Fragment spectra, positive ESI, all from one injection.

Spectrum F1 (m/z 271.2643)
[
55.055 : 11.4 C4H7+
57.071 : 48.4 C4H9+
69.071 : 21.2 C5H9+
71.086 : 30.0 C5H11+
73.066 : 5.0 C4H9O+ (C13H26O lost)
81.071 : 7.6 C6H9+ (C11H26O2 lost)
83.086 : 16.5 C6H11+ (C11H24O2 lost)
85.102 : 14.0 C6H13+ (C11H22O2 lost)
89.061 : 6.9
95.086 : 6.5 C7H11+ (C10H24O2 lost)
97.102 : 12.1 C7H13+ (C10H22O2 lost)
103.076 : 34.9 C5H11O2+ (C12H24 lost)
117.091 : 22.2 C6H13O2+ (C11H22 lost)
121.102 : 5.0 C9H13+ (C8H22O2 lost)
125.096 : 5.7 C8H13O+ (C9H22O lost)
131.107 : 8.1 C7H15O2+ (C10H20 lost)
135.117 : 5.3 C10H15+ (C7H20O2 lost)
271.263 : 100.0 precursor
]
Ion C17H35O2+, likely [M+H]+ of C17H34O2; structure open. Estimated probability 0.99. Retention time: 7.8 min.
Ranked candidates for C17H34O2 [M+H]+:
Methyl hexadecanoate, CCCCCCCCCCCCCCCC(=O)OC 0.38
none of these 0.62

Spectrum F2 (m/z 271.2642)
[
55.055 : 10.8 C4H7+
57.071 : 51.6 C4H9+
69.071 : 21.1 C5H9+
71.086 : 28.8 C5H11+
73.066 : 6.2 C4H9O+ (C13H26O lost)
81.071 : 10.0 C6H9+ (C11H26O2 lost)
83.086 : 19.6 C6H11+ (C11H24O2 lost)
85.102 : 19.1 C6H13+ (C11H22O2 lost)
89.060 : 8.0
95.086 : 9.6 C7H11+ (C10H24O2 lost)
97.102 : 15.4 C7H13+ (C10H22O2 lost)
103.076 : 40.6 C5H11O2+ (C12H24 lost)
117.091 : 20.8 C6H13O2+ (C11H22 lost)
121.101 : 7.1 C9H13+ (C8H22O2 lost)
125.096 : 5.8 C8H13O+ (C9H22O lost)
131.107 : 6.3 C7H15O2+ (C10H20 lost)
135.117 : 6.3 C10H15+ (C7H20O2 lost)
271.263 : 100.0 precursor
]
Ion C17H35O2+, likely [M+H]+ of C17H34O2; structure open. Estimated probability 0.99. Retention time: 7.9 min.
Ranked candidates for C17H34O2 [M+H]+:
Methyl hexadecanoate, CCCCCCCCCCCCCCCC(=O)OC 0.38
none of these 0.62

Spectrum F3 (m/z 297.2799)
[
57.071 : 70.0 C4H9+
69.071 : 100.0 C5H9+
71.086 : 48.7 C5H11+
81.071 : 73.6 C6H9+
83.087 : 72.6 C6H11+
85.102 : 43.6 C6H13+
95.086 : 71.5 C7H11+
97.066 : 42.3 C6H9O+
97.102 : 84.6 C7H13+
107.086 : 22.1 C8H11+ (C11H26O2 lost)
109.102 : 52.7 C8H13+ (C11H24O2 lost)
111.118 : 48.3 C8H15+ (C11H22O2 lost)
121.102 : 77.1 C9H13+ (C10H24O2 lost)
135.117 : 76.0 C10H15+ (C9H22O2 lost)
149.133 : 69.6 C11H17+ (C8H20O2 lost)
163.149 : 25.4 C12H19+ (C7H18O2 lost)
247.242 : 84.8
283.031 : 63.6
]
Ion formula C19H37O2+; adduct and structure open. Estimated probability 1.00. Retention time: 7.9 min.

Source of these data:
Organism or sample type: Streptomyces coelicolor
Instrument: Diones UltiMate 3000
Preparation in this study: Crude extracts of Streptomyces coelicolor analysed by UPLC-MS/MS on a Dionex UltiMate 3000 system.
Data set: Streptomyces data August 2019
